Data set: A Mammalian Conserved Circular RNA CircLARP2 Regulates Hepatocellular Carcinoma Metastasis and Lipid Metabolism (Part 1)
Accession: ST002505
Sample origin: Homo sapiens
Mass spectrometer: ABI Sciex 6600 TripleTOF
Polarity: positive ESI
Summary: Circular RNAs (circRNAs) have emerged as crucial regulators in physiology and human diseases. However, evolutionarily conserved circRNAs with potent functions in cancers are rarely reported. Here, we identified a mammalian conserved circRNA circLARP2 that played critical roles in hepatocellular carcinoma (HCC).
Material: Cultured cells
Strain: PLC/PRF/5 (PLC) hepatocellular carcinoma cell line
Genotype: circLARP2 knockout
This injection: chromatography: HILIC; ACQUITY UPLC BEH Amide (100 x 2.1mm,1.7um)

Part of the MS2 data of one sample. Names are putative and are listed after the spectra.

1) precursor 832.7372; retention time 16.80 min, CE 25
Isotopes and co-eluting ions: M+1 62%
81.070	21.6 "C6H9+"
83.086	15.4 "C6H11+"
85.101	5.2 "C6H13+"
93.070	5.0 "C7H9+"
95.086	24.6 "C7H11+"
97.101	10.5 "C7H13+"
109.101	17.2 "C8H13+"
111.117	6.0 "C8H15+"
121.101	16.9 "C9H13+"
123.117	14.2 "C9H15+"
135.116	14.8 "C10H15+"
137.132	6.4 "C10H17+"
149.132	8.3 "C11H17+"
184.073	22.0
219.210	5.3 "C16H27+"
237.220	8.8
251.236	4.8 "C17H31O+"
265.252	6.1 "C18H33O+"
285.241	5.3
311.257	10.7
325.273	5.2
339.289	7.4 "C21H39O3+"
521.456	21.4 "C33H61O4+"
533.455	45.1 "C34H61O4+"
535.470	53.9
547.471	53.2 "C35H63O4+"
549.485	12.5
559.472	16.2 "C36H63O4+"
561.487	100.0 "C36H65O4+"
563.500	7.0
573.487	19.8 "C37H65O4+"
575.501	30.4
577.518	5.4 "C37H69O4+"
587.502	25.0
589.516	10.3
603.532	6.7
2) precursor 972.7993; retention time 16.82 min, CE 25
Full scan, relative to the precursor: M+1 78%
79.055	14.3 "C6H7+"
81.070	31.5 "C6H9+"
83.086	13.1 "C6H11+"
91.055	17.8 "C7H7+"
93.070	25.1 "C7H9+"
95.086	36.5 "C7H11+"
97.101	9.4 "C7H13+"
105.070	13.8 "C8H9+"
107.086	15.1 "C8H11+"
109.101	22.1 "C8H13+"
117.070	10.6 "C9H9+"
119.085	16.9 "C9H11+"
121.101	22.9 "C9H13+"
131.085	18.5 "C10H11+"
133.101	15.4 "C10H13+"
135.117	17.1 "C10H15+"
145.101	13.2 "C11H13+"
147.116	8.2 "C11H15+"
149.132	9.6 "C11H17+"
159.116	14.0 "C12H15+"
161.132	10.6 "C12H17+"
163.148	8.5 "C12H19+"
173.132	8.5 "C13H17+"
175.147	8.0 "C13H19+"
184.073	95.1
185.077	8.6
185.132	8.3
201.163	10.8
293.228	10.2
311.232	8.0
339.290	14.6 "C21H39O3+"
625.517	13.1 "C41H69O4+"
627.533	100.0 "C41H71O4+"
649.518	28.7 "C43H69O4+"
651.537	14.9 "C43H71O4+"
673.517	24.8
3) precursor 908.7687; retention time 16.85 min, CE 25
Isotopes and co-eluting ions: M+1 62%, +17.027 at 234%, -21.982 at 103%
79.055	4.2 "C6H7+"
81.070	13.2 "C6H9+"
83.086	7.9 "C6H11+"
85.102	4.9 "C6H13+"
91.055	5.0 "C7H7+"
93.070	5.8 "C7H9+"
95.086	16.3 "C7H11+"
97.101	7.5 "C7H13+"
105.070	3.6
107.086	4.5 "C8H11+"
109.101	12.2 "C8H13+"
111.117	3.2
119.085	5.4 "C9H11+"
121.101	8.5 "C9H13+"
123.117	7.1 "C9H15+"
131.086	4.5 "C10H11+"
133.101	3.5
135.117	6.6 "C10H15+"
145.101	3.7
147.116	3.1
149.132	3.9
171.117	3.4
173.132	3.0
201.163	3.3
251.235	3.6
265.252	3.8
293.225	7.5
299.258	3.8
311.234	6.9
313.273	3.8
563.502	100.0 "C36H67O4+"
609.486	9.5 "C40H65O4+"
623.503	9.2 "C41H67O4+"
635.503	9.1 "C42H67O4+"
649.517	8.7 "C43H69O4+"
908.757	4.1
4) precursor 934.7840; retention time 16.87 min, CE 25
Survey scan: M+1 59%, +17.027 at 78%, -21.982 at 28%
79.055	6.0 "C6H7+"
81.070	14.5 "C6H9+"
83.086	10.5 "C6H11+"
91.055	3.9
93.070	6.2 "C7H9+"
95.086	16.7 "C7H11+"
97.101	9.4 "C7H13+"
105.070	3.0
107.086	6.3 "C8H11+"
109.101	10.5 "C8H13+"
111.117	3.6
117.070	3.1
119.086	5.1 "C9H11+"
121.101	12.8 "C9H13+"
123.117	4.8 "C9H15+"
131.085	5.3 "C10H11+"
133.101	4.1 "C10H13+"
135.116	10.3 "C10H15+"
137.132	3.2
145.101	4.7 "C11H13+"
149.132	6.5 "C11H17+"
159.116	4.7 "C12H15+"
161.132	3.3
163.148	2.9
171.117	2.9
201.163	3.4
227.178	3.2
251.237	6.3 "C17H31O+"
265.252	7.1 "C18H33O+"
293.226	6.7 "C22H29+"
311.234	6.3
325.274	5.4 "C20H37O3+"
339.289	8.1 "C21H39O3+"
589.517	100.0 "C38H69O4+"
635.502	19.0 "C42H67O4+"
649.518	19.4 "C43H69O4+"
5) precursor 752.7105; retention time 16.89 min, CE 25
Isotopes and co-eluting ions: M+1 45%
81.070	7.6 "C6H9+"
83.086	7.0 "C6H11+"
83.091	1.5
85.101	5.5 "C6H13+"
88.112	3.4
89.116	1.3
93.070	1.6
95.086	11.9 "C7H11+"
97.102	6.3 "C7H13+"
107.086	1.4
109.101	7.8 "C8H13+"
111.117	3.7
121.101	3.9
123.116	4.9 "C9H15+"
125.132	1.2
135.117	2.6
137.133	1.9
149.132	3.5
151.148	1.4
247.242	2.7
265.251	6.0
338.340	1.9
339.289	100.0 "C21H39O3+"
361.275	2.6
385.334	2.4
392.292	1.9
429.843	1.3
453.429	92.8 "C29H57O3+"
479.370	1.7
481.425	1.4
667.321	1.5
692.897	1.3
717.674	90.4 "C47H89O4+ (H2O + NH3 lost)"
734.740	12.9
6) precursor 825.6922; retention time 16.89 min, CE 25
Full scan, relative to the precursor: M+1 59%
81.070	0.8 "C6H9+"
83.086	0.6 "C6H11+"
95.086	1.0 "C7H11+"
97.101	0.6 "C7H13+"
109.101	0.8 "C8H13+"
237.221	0.5 "C16H29O+"
265.252	0.5 "C18H33O+"
521.456	4.0
543.437	5.9 "C33H60NaO4+"
547.470	1.0 "C33H64NaO4+"
549.487	3.4
569.452	1.3
571.468	4.8 "C35H64NaO4+"
575.502	2.2
597.484	3.8 "C37H66NaO4+"
603.533	0.9 "C37H72NaO4+"
625.516	1.3 "C39H70NaO4+"
825.692	100.0 "C51H94NaO6+ precursor"
7) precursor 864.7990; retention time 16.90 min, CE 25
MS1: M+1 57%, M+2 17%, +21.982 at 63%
81.070	2.2
83.086	1.1
88.076	2.6
88.112	100.0
95.086	2.4
109.101	2.0
121.101	1.5
123.117	1.5
135.117	1.2
184.073	2.3
197.080	14.4 "C10H13O4+"
198.083	2.9
262.252	9.4 "C18H32N+"
264.268	2.3
274.968	1.1
551.497	1.1
577.516	3.6
610.589	2.5
621.486	1.4
8) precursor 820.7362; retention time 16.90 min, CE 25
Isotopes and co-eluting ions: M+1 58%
81.069	9.2 "C6H9+"
83.086	9.5 "C6H11+"
85.101	3.7
93.069	1.6
95.086	14.6 "C7H11+"
97.101	7.5 "C7H13+"
107.084	1.3
109.101	9.6 "C8H13+"
111.117	4.4 "C8H15+"
121.101	6.8 "C9H13+"
123.117	5.8 "C9H15+"
125.131	1.1
135.117	7.5 "C10H15+"
137.132	2.7
149.132	3.6
151.147	1.1
153.126	1.2
163.146	1.6
165.162	1.3
183.174	2.6
211.205	5.2
219.210	2.4
237.220	9.2
239.236	1.8
247.240	2.2
265.252	8.3 "C18H33O+"
285.241	1.5
311.257	2.0
339.287	1.2
521.455	100.0 "C33H61O4+"
547.471	26.0 "C35H63O4+"
549.487	90.6 "C35H65O4+"
575.502	54.9 "C37H67O4+"
577.516	5.6
603.533	18.8 "C39H71O4+"
9) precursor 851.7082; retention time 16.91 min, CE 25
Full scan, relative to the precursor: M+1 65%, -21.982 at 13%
81.070	0.9 "C6H9+"
83.086	0.8 "C6H11+"
95.086	1.1 "C7H11+"
97.101	0.8 "C7H13+"
109.101	0.8 "C8H13+"
121.101	0.7 "C9H13+"
135.117	0.6 "C10H15+"
237.222	0.9 "C16H29O+"
547.472	4.0
569.453	7.3 "C35H62NaO4+"
571.472	0.5 "C37H63O4+"
575.503	5.3
597.484	8.6 "C37H66NaO4+"
603.535	0.5 "C39H71O4+"
625.515	0.9
851.708	100.0 "C53H96NaO6+ precursor"
10) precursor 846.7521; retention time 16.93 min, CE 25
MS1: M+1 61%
81.070	7.9 "C6H9+"
83.086	6.4 "C6H11+"
93.070	2.1
95.086	8.9 "C7H11+"
97.101	6.6 "C7H13+"
107.085	1.7
109.101	5.6 "C8H13+"
111.117	2.8
121.101	6.4 "C9H13+"
123.117	4.3 "C9H15+"
135.116	6.4 "C10H15+"
137.132	2.5
149.132	3.5
151.148	1.1
163.147	1.4
209.189	1.3
219.210	2.5
237.221	7.9 "C16H29O+"
247.241	1.6
265.252	6.7 "C18H33O+"
311.257	3.3
339.289	2.4
547.471	82.0 "C35H63O4+"
549.486	9.5
573.487	2.9
575.502	100.0 "C37H67O4+"
601.519	6.6 "C39H69O4+"
603.534	10.7 "C39H71O4+"
11) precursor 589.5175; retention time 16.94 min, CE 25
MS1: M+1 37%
79.055	2.1 "C6H7+"
81.070	14.7 "C6H9+"
83.086	14.3 "C6H11+"
85.065	0.9 "C5H9O+"
85.102	1.9 "C6H13+"
93.070	4.3 "C7H9+"
95.086	20.7 "C7H11+"
97.065	0.9 "C6H9O+"
97.101	11.4 "C7H13+"
99.081	1.0 "C6H11O+"
107.086	3.7 "C8H11+"
109.101	10.4 "C8H13+"
111.080	0.9 "C7H11O+"
111.117	6.7 "C8H15+"
113.096	1.7 "C7H13O+"
121.101	12.4 "C9H13+"
123.117	5.6 "C9H15+"
125.132	1.2 "C9H17+"
135.117	11.7 "C10H15+"
137.132	3.3 "C10H17+"
139.111	0.8
149.132	5.8 "C11H17+"
151.148	2.9 "C11H19+"
153.127	2.1 "C10H17O+"
163.148	2.3 "C12H19+"
165.164	1.6 "C12H21+"
167.142	0.8
177.163	1.0 "C13H21+"
191.179	0.9 "C14H23+"
233.226	2.8 "C17H29+"
237.221	1.2 "C16H29O+"
247.241	2.1
251.236	7.9 "C17H31O+"
265.252	7.6 "C18H33O+"
279.268	0.8
589.518	100.0 "C38H69O4+ precursor"
12) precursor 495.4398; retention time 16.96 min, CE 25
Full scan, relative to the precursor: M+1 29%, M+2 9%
81.070	11.4 "C6H9+"
83.086	9.8 "C6H11+"
85.064	0.6
85.102	13.9 "C6H13+"
95.086	24.1 "C7H11+"
97.102	6.7 "C7H13+"
99.117	1.5 "C7H15+"
109.101	16.9 "C8H13+"
111.117	4.0 "C8H15+"
113.132	0.8
123.117	7.0 "C9H15+"
125.132	0.9
137.132	3.8 "C10H17+"
151.148	1.0 "C11H19+"
165.164	1.3 "C12H21+"
183.174	9.8 "C12H23O+"
193.195	1.2 "C14H25+"
211.205	10.5 "C14H27O+"
239.236	4.4 "C16H31O+"
327.082	0.5
383.140	1.4
439.203	2.0
462.131	0.6
495.440	100.0 "C31H59O4+ precursor"
13) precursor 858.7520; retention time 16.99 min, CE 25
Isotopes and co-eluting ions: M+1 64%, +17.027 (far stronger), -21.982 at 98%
81.070	35.3 "C6H9+"
83.086	25.6 "C6H11+"
93.070	16.4 "C7H9+"
95.086	49.4 "C7H11+"
97.101	18.7 "C7H13+"
107.086	13.3 "C8H11+"
109.101	30.8 "C8H13+"
121.101	28.2 "C9H13+"
123.117	22.4 "C9H15+"
133.101	12.0 "C10H13+"
135.116	27.2 "C10H15+"
149.132	14.3 "C11H17+"
184.073	30.9
191.180	14.3 "C14H23+"
221.189	12.8
257.225	13.1
265.252	13.7 "C18H33O+"
275.236	17.9
285.242	11.6 "C17H33O3+"
311.257	17.3
313.273	25.5 "C19H37O3+"
339.289	21.7 "C21H39O3+"
535.472	37.4 "C34H63O4+"
537.487	31.1 "C34H65O4+"
549.486	98.2 "C35H65O4+"
559.472	55.2 "C36H63O4+"
561.486	20.2
563.502	34.9 "C36H67O4+"
573.486	27.2
577.517	11.1
585.486	31.7
587.502	33.3 "C38H67O4+"
589.518	55.7 "C38H69O4+"
599.505	14.9 "C39H67O4+"
603.533	100.0
613.517	16.5
14) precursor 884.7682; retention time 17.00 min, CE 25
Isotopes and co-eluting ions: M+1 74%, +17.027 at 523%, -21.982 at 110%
81.070	50.1 "C6H9+"
83.086	24.8 "C6H11+"
85.101	14.7 "C6H13+"
93.070	15.6 "C7H9+"
95.086	58.6 "C7H11+"
97.101	22.4 "C7H13+"
107.086	18.6 "C8H11+"
109.101	37.1 "C8H13+"
119.086	15.2 "C9H11+"
121.101	36.8 "C9H13+"
123.117	25.6 "C9H15+"
131.085	14.7 "C10H11+"
133.101	17.2 "C10H13+"
135.117	31.5 "C10H15+"
149.133	15.9 "C11H17+"
159.117	14.7 "C12H15+"
184.073	19.2 "C9H12O4+•"
203.179	18.4 "C15H23+"
275.237	15.7 "C19H31O+"
287.236	14.0 "C20H31O+"
299.258	15.3 "C18H35O3+"
311.258	22.5 "C19H35O3+"
313.279	16.4
325.273	17.0 "C20H37O3+"
339.289	31.8 "C21H39O3+"
537.488	48.3 "C34H65O4+"
549.485	17.3
561.486	32.9
563.502	100.0 "C36H67O4+"
575.502	78.5 "C37H67O4+"
585.486	37.3
589.518	23.3 "C38H69O4+"
599.502	25.0 "C39H67O4+"
611.502	50.3 "C40H67O4+"
613.517	31.0
625.517	35.4
15) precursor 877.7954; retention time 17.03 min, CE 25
81.070	18.3 "C6H9+"
83.086	10.0 "C6H11+"
95.086	21.9 "C7H11+"
97.102	9.3 "C7H13+"
109.101	15.6 "C8H13+"
121.101	12.8 "C9H13+"
123.117	9.5 "C9H15+"
265.252	10.6 "C18H33O+"
274.969	21.5
571.472	13.6
573.486	43.5
575.502	45.9 "C37H67O4+"
577.519	14.3 "C37H69O4+"
578.521	14.2
595.469	100.0 "C34H63N2O6+"
597.484	78.5 "C34H65N2O6+"
599.502	32.7
601.517	32.9 "C34H69N2O6+"
603.533	24.4
621.484	35.6
623.499	64.8 "C36H67N2O6+"
16) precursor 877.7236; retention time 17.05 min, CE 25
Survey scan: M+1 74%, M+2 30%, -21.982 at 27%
81.070	0.9 "C6H9+"
83.086	0.6 "C6H11+"
95.086	1.4 "C7H11+"
97.101	0.6 "C7H13+"
109.101	0.8 "C8H13+"
121.101	0.7 "C9H13+"
135.117	0.5 "C10H15+"
265.252	0.6 "C18H33O+"
274.969	1.3
549.485	0.5 "C33H66NaO4+"
571.467	1.1
573.485	2.3 "C35H66NaO4+"
575.502	2.4
577.518	1.2
578.519	0.7
595.468	5.0 "C37H64NaO4+"
597.484	3.6 "C37H66NaO4+"
599.501	2.1 "C37H68NaO4+"
601.520	1.3 "C39H69O4+"
603.532	1.4 "C37H72NaO4+"
621.483	2.1
623.500	2.9 "C39H68NaO4+"
649.518	0.5 "C41H70NaO4+"
877.723	100.0 "C55H98NaO6+ precursor"
17) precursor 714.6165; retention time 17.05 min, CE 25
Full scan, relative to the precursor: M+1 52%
81.070	2.4
83.086	2.0
85.101	1.3
95.086	4.5 "C7H11+"
97.102	2.6
109.101	4.3 "C8H13+"
111.117	2.5
121.101	3.0
123.117	2.7
125.132	1.4
133.101	2.0
135.117	8.0 "C10H15+"
137.132	2.0
147.117	10.5 "C11H15+"
149.132	4.3 "C11H17+"
161.132	12.4 "C12H17+"
163.148	2.1
165.163	2.3
175.148	5.5 "C13H19+"
179.179	2.1
189.164	4.2 "C14H21+"
193.195	1.3
201.163	2.0
203.178	4.0
215.180	3.1
217.195	1.4
219.211	2.4
229.194	2.9
233.226	4.3 "C17H29+"
243.210	6.9 "C18H27+"
247.241	2.5
257.226	3.9
259.241	3.7
273.256	2.2
287.272	3.9
369.351	100.0 "C27H45+"
18) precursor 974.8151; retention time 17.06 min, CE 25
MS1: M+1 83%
79.055	16.6 "C6H7+"
81.070	46.6 "C6H9+"
83.086	21.3 "C6H11+"
91.055	25.2 "C7H7+"
93.070	27.8 "C7H9+"
95.086	53.7 "C7H11+"
97.101	15.8 "C7H13+"
105.070	18.1 "C8H9+"
107.086	22.7 "C8H11+"
109.101	34.6 "C8H13+"
117.070	13.5 "C9H9+"
119.086	22.2 "C9H11+"
121.101	34.1 "C9H13+"
123.117	16.5 "C9H15+"
131.085	17.7 "C10H11+"
133.101	22.4 "C10H13+"
135.117	26.0 "C10H15+"
145.101	18.1 "C11H13+"
147.117	14.8 "C11H15+"
149.133	12.5 "C11H17+"
159.117	14.0 "C12H15+"
161.132	12.2 "C12H17+"
175.148	12.0 "C13H19+"
203.179	10.8 "C15H23+"
265.252	13.7 "C18H33O+"
339.291	25.3 "C24H37N+•"
601.519	32.4 "C39H69O4+"
625.518	11.9 "C41H69O4+"
627.531	20.3
629.549	100.0 "C41H73O4+"
649.518	24.8 "C43H69O4+"
651.532	23.2
653.548	22.1
675.533	32.0
677.548	18.4
701.549	12.1 "C47H73O4+"

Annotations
1 (832.7372): Level 3: TG 49:3 | C52H94O6 | [M+NH4]+. Only the total of carbons and double bonds is known.
2 (972.7993): Lipid: TG 60:10 (C63H102O6, [M+NH4]+).
3 (908.7687): Likely formula C58H98O6 ([M+NH4]+, ion C58H102NO6+). Class: Glycerolipids.
4 (934.7840): Level 3: TG 57:8 | C60H100O6 | [M+NH4]+. Only the total of carbons and double bonds is known.
5 (752.7105): diacylglycerol; DG 18:1_26:0; C47H90O5; [M+NH4]+. Double-bond positions are not determined.
6 (825.6922): Likely formula C51H94O6 ([M+Na]+, ion C51H94NaO6+). Class: Glycerolipids.
7 (864.7990): Ion formula C54H106NO6+; adduct and structure open. Class: Glycerolipids.
8 (820.7362): Lipid: TG 48:2 (C51H94O6, [M+NH4]+). Only the total of carbons and double bonds is known.
9 (851.7082): Likely formula C53H96O6 ([M+Na]+, ion C53H96NaO6+). Class: Glycerolipids.
10 (846.7521): Level 3: TG 50:3 | C53H96O6 | [M+NH4]+.
11 (589.5175): Ion formula C38H69O4+; adduct and structure open. Class: Glycerolipids.
12 (495.4398): Tentative composition C31H59O4+.
13 (858.7520): Lipid: TG 51:4 (C54H96O6, [M+NH4]+). Only the total of carbons and double bonds is known.
14 (884.7682): Likely formula C56H98O6 ([M+NH4]+, ion C56H102NO6+). Class: Glycerolipids.
15 (877.7954): Ion formula C54H105N2O6+; adduct and structure open. This ion alone may not settle the call.
16 (877.7236): Likely formula C55H98O6 ([M+Na]+, ion C55H98NaO6+). Class: Glycerolipids.
17 (714.6165): cholesteryl ester; CE 22:6; C49H76O2; [M+NH4]+. The chain is known only by its carbons and double bonds.
18 (974.8151): Ion formula C63H108NO6+; adduct and structure open. Class: Glycerolipids.
